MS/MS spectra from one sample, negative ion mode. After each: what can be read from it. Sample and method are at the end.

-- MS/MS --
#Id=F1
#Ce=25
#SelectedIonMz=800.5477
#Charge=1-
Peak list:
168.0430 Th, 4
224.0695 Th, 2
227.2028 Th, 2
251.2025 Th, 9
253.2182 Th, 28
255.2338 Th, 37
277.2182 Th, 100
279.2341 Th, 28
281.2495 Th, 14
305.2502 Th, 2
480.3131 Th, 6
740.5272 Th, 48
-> Lipid: PC 34:3 (C42H78NO8P, [M+HCOO]-). RT 9.0 min.

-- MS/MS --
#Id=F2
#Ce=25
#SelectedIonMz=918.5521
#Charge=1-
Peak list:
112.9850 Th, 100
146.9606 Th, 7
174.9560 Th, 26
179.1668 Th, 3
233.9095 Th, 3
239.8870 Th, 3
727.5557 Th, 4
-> Ion formula C48H82NNaO12P-; adduct and structure open. This ion alone may not settle the call. Confidence 0.97. RT 9.0 min.

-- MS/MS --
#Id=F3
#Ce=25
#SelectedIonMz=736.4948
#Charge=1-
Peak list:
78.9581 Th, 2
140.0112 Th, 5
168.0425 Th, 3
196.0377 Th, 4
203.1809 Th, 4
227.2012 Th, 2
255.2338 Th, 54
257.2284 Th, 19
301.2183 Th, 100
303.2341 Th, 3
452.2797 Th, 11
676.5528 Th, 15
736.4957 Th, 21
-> [M-H]- of PE 16:0_20:5, C41H72NO8P (rule-based lipid annotation). RT 9.1 min.

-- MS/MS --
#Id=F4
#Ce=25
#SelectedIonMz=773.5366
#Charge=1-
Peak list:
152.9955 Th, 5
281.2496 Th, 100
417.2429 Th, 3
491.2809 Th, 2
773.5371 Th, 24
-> phosphatidylglycerol (or its isomer BMP); PG 18:1_18:1; C42H79O10P; [M-H]-. RT 9.1 min.

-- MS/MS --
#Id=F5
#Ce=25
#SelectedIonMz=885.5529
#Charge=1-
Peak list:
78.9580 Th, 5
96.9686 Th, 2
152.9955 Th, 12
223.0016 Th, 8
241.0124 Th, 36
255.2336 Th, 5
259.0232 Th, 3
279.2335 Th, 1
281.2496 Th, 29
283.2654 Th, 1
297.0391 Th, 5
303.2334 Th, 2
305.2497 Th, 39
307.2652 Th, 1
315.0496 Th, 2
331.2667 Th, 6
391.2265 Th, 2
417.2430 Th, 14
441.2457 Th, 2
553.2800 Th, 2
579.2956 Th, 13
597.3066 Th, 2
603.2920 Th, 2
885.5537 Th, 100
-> phosphatidylinositol; PI 18:1_20:3; C47H83O13P; [M-H]-. RT 9.1 min.

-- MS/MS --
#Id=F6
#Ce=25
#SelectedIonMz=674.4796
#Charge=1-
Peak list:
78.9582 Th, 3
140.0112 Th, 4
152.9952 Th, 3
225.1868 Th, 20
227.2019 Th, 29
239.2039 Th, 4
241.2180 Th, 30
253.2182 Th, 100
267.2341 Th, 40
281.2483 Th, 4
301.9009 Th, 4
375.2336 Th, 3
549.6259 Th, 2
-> [M-H]- of PE 31:1, C36H70NO8P (rule-based lipid annotation). RT 9.1 min.

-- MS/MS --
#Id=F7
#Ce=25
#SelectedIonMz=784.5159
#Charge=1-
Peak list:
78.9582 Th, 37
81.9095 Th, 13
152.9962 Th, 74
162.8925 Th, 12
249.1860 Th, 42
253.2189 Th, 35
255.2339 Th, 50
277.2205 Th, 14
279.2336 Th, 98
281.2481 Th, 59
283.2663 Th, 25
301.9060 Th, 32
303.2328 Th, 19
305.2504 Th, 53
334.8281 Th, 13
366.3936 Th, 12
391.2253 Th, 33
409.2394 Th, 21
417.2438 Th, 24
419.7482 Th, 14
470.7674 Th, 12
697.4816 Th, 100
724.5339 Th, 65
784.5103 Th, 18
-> Level 3: PS 36:3 | C42H76NO10P | [M-H]-. RT 9.1 min.

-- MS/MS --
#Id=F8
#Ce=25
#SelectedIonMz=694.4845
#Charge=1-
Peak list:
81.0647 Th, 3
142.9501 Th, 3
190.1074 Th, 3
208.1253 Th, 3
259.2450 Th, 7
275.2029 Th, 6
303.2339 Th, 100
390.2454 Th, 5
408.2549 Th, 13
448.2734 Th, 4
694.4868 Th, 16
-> Ion C39H69NO7P-, likely [M-H]- of C39H70NO7P; structure open. Class: Glycerophospholipids. Confidence 0.98. RT 9.1 min.

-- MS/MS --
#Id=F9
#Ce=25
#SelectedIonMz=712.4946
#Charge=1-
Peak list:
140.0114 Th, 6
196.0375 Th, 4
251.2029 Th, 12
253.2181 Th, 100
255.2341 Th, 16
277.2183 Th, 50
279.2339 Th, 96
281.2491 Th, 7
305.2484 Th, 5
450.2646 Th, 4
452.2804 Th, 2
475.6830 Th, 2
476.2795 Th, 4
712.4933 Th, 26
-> Level 3: PE 16:1_18:2 | C39H72NO8P | [M-H]-. RT 9.1 min.

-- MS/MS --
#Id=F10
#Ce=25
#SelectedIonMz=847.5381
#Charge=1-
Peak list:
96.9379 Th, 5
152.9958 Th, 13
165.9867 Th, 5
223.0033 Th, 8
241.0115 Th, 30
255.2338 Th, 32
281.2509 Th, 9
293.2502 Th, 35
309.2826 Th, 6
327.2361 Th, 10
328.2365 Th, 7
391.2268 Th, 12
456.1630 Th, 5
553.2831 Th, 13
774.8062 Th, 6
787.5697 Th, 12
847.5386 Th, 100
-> Level 3: PI 16:0_19:2 | C44H81O13P | [M-H]-. RT 9.1 min.

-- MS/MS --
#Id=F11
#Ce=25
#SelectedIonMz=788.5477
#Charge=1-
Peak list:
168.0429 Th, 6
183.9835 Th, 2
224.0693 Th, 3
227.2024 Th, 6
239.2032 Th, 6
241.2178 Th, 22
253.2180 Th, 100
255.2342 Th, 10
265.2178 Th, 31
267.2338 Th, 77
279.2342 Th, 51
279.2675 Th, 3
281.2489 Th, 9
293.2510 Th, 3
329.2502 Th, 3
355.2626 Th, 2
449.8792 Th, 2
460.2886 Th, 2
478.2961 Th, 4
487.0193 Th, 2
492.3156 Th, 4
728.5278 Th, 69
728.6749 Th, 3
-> Fragments are those of a phosphatidylcholine. Mass fits PC 16:1_17:1, C41H78NO8P, as [M+HCOO]-. RT 9.1 min.

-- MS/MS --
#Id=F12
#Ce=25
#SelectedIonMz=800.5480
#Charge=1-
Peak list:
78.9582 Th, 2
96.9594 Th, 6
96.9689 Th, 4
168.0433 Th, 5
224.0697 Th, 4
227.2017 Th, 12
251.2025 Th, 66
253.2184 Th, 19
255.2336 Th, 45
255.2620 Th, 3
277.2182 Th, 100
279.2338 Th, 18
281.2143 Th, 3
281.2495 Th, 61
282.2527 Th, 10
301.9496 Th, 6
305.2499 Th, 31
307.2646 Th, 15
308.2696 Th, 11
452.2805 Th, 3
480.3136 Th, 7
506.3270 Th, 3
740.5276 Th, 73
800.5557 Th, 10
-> phosphatidylcholine; PC 34:3; C42H78NO8P; [M+HCOO]-. RT 9.1 min.

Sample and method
Source: Homo sapiens
Acquired on: ABI Sciex 6600 TripleTOF
Study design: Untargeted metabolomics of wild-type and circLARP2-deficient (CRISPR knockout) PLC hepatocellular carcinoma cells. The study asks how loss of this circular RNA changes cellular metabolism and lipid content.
Genotype: circLARP2 knockout
Strain: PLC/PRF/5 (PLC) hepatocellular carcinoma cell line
Material: Cultured cells
This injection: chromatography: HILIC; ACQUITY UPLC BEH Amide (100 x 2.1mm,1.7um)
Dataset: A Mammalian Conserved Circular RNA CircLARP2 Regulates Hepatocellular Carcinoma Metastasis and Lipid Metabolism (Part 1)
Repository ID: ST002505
